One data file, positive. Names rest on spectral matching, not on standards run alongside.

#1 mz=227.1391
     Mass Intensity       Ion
   86.096      1.00 C5H12N+ loss of C6H7NO3
   86.060      0.44 C4H8NO+ loss of C7H11NO2
   68.049      0.26 C4H6N+ loss of C7H13NO3
  114.055      0.11 C5H8NO2+ loss of C6H11NO
  227.139      0.09 C11H19N2O3+ (precursor)
   70.065      0.07
   72.044      0.06
  114.091      0.06 C6H12NO+ loss of C5H7NO2
  136.112      0.05 C9H14N+ loss of C2H5NO3
  157.065      0.05
  154.159      0.05
  181.132      0.05 C10H17N2O+ loss of CH2O2
  100.112      0.04
  153.139      0.04 C9H17N2+ loss of C2H2O3
  182.154      0.04
   57.070      0.04
   67.054      0.04
   81.070      0.04
-> Level 3: C11H18N2O3 | [M+H]+ | cyclo(L-Leu-L-4-Hyp) or isomer | CC(C)CC1NC(=O)C2CC(O)CN2C1=O. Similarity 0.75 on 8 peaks. Retention time: 5.7 min.

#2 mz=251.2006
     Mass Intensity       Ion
   95.085      1.00 C7H11+ loss of C9H16O2
   81.070      0.75 C6H9+ loss of C10H18O2
   67.054      0.55 C5H7+ loss of C11H20O2
  109.101      0.53 C8H13+ loss of C8H14O2
   93.070      0.16 C7H9+ loss of C9H18O2
   79.054      0.13 C6H7+ loss of C10H20O2
   55.054      0.11 C4H7+ loss of C12H20O2
  123.117      0.09 C9H15+ loss of C7H12O2
  107.085      0.09 C8H11+ loss of C8H16O2
  121.101      0.07 C9H13+ loss of C7H14O2
   69.070      0.06 C5H9+ loss of C11H18O2
  135.117      0.06 C10H15+ loss of C6H12O2
  110.071      0.05
   91.054      0.05 C7H7+ loss of C9H20O2
   85.064      0.04 C5H9O+ loss of C11H18O
  167.086      0.04
   83.085      0.04
  105.070      0.04
-> Composition C16H27O2+; not identified further. Likely class: Fatty Acyls. Confidence 1.00. Retention time: 5.7 min.

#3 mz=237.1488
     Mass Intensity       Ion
   55.054      1.00 C4H7+ loss of C10H14O3
  153.054      0.46 C8H9O3+ loss of C6H12
  141.055      0.45 C7H9O3+ loss of C7H12
   69.070      0.35 C5H9+ loss of C9H12O3
  125.023      0.35 C6H5O3+ loss of C8H16
   69.033      0.33 C4H5O+ loss of C10H16O2
   83.012      0.30 C4H3O2+ loss of C10H18O
  111.044      0.25 C6H7O2+ loss of C8H14O
   93.070      0.23 C7H9+ loss of C7H12O3
   95.085      0.18 C7H11+ loss of C7H10O3
   79.054      0.18 C6H7+ loss of C8H14O3
   81.070      0.17 C6H9+ loss of C8H12O3
  107.085      0.15 C8H11+ loss of C6H10O3
   97.065      0.15 C6H9O+ loss of C8H12O2
   55.934      0.15
   97.101      0.15 C7H13+ loss of C7H8O3
   83.049      0.14 C5H7O+ loss of C9H14O2
  125.059      0.14 C7H9O2+ loss of C7H12O
-> Composition C14H21O3+; not identified further. Confidence 1.00. Retention time: 5.9 min.

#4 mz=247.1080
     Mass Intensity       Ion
  201.102      1.00 C12H13N2O+ loss of CH2O2
  175.087      0.43 C10H11N2O+ loss of C3H4O2
  247.108      0.16 C13H15N2O3+ (precursor)
  173.107      0.11 C11H13N2+ loss of C2H2O3
  174.079      0.06
   93.070      0.05 C7H9+ loss of C6H6N2O3
  134.136      0.05
   81.069      0.05 C6H9+ loss of C7H6N2O3
  124.128      0.05
  229.096      0.04 C13H13N2O2+ loss of H2O
  177.131      0.04
  117.847      0.04
   91.054      0.04
   70.065      0.04
-> C13H15N2O3+; most likely C13H14N2O3 as [M+H]+. No structure assigned. Confidence 0.96. Retention time: 6.0 min.
Chance of each structure for C13H14N2O3 [M+H]+: 0.06 Cc1nc2cccc(OC(C)C(=O)O)c2nc1C (in silico); 0.04 2-[(6-methoxyquinolin-8-yl)amino]propanoic acid, COc1cc(NC(C)C(=O)O)c2ncccc2c1; 0.90 other

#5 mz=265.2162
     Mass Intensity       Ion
   81.070      1.00 C6H9+ loss of C11H20O2
   95.085      0.91 C7H11+ loss of C10H18O2
   67.054      0.87 C5H7+ loss of C12H22O2
  109.101      0.57 C8H13+ loss of C9H16O2
   93.070      0.25 C7H9+ loss of C10H20O2
   55.054      0.21   C4H7+
   79.054      0.19 C6H7+ loss of C11H22O2
  123.117      0.19 C9H15+ loss of C8H14O2
   69.070      0.17 C5H9+ loss of C12H20O2
  107.085      0.16 C8H11+ loss of C9H18O2
  121.101      0.15 C9H13+ loss of C8H16O2
  135.117      0.09 C10H15+ loss of C7H14O2
  133.101      0.08 C10H13+ loss of C7H16O2
  105.070      0.07 C8H9+ loss of C9H20O2
   83.085      0.06 C6H11+ loss of C11H18O2
   91.054      0.06 C7H7+ loss of C10H22O2
  119.085      0.06 C9H11+ loss of C8H18O2
  147.117      0.06 C11H15+ loss of C6H14O2
-> Composition C17H29O2+; not identified further. Likely class: Fatty Acyls. Confidence 1.00. Retention time: 6.3 min.

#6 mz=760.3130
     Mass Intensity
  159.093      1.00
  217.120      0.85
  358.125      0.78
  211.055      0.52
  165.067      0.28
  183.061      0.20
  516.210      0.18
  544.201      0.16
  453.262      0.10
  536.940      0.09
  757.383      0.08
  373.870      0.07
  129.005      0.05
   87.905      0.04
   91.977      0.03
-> No annotation. Retention time: 6.4 min.

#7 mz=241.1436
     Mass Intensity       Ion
  241.144      1.00 C13H21O4+ (precursor)
   95.085      0.80 C7H11+ loss of C6H10O4
   69.070      0.61 C5H9+ loss of C8H12O4
   83.013      0.50 C4H3O2+ loss of C9H18O2
   55.054      0.42 C4H7+ loss of C9H14O4
  107.085      0.29 C8H11+ loss of C5H10O4
   81.070      0.26 C6H9+ loss of C7H12O4
   67.054      0.26 C5H7+ loss of C8H14O4
   93.070      0.22 C7H9+ loss of C6H12O4
  111.044      0.20 C6H7O2+ loss of C7H14O2
  156.042      0.19 C7H8O4+•
   79.054      0.14 C6H7+ loss of C7H14O4
  121.101      0.14 C9H13+ loss of C4H8O4
   83.049      0.13 C5H7O+ loss of C8H14O3
   97.101      0.09 C7H13+ loss of C6H8O4
   55.018      0.09 C3H3O+ loss of C10H18O3
   99.044      0.08 C5H7O2+ loss of C8H14O2
  131.086      0.08 C10H11+ loss of C3H10O4
-> Composition C13H21O4+; not identified further. Confidence 1.00. Retention time: 6.6 min.

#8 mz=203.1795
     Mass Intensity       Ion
  105.070      1.00 C8H9+ loss of C7H14
  119.085      0.97 C9H11+ loss of C6H12
   91.054      0.80 C7H7+ loss of C8H16
  133.101      0.78 C10H13+ loss of C5H10
   95.085      0.75 C7H11+ loss of C8H12
   81.070      0.67 C6H9+ loss of C9H14
  147.117      0.67 C11H15+ loss of C4H8
   93.070      0.53 C7H9+ loss of C8H14
   67.054      0.48 C5H7+ loss of C10H16
  203.180      0.45 C15H23+ (precursor)
  107.085      0.38 C8H11+ loss of C7H12
   79.054      0.38 C6H7+ loss of C9H16
  121.101      0.37 C9H13+ loss of C6H10
  109.101      0.31 C8H13+ loss of C7H10
   55.054      0.29 C4H7+ loss of C11H16
  161.133      0.25 C12H17+ loss of C3H6
   69.070      0.18 C5H9+ loss of C10H14
   57.070      0.11 C4H9+ loss of C11H14
-> Composition C15H23+; not identified further. Confidence 1.00. Retention time: 6.6 min.

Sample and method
Organism or sample type: Amycolatopsis japonicum
MS platform: Orbitrap ID-X
Preparation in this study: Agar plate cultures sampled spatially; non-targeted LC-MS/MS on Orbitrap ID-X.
Setting: agar plate
Genotype: EDDS gene deletion mutant
Project: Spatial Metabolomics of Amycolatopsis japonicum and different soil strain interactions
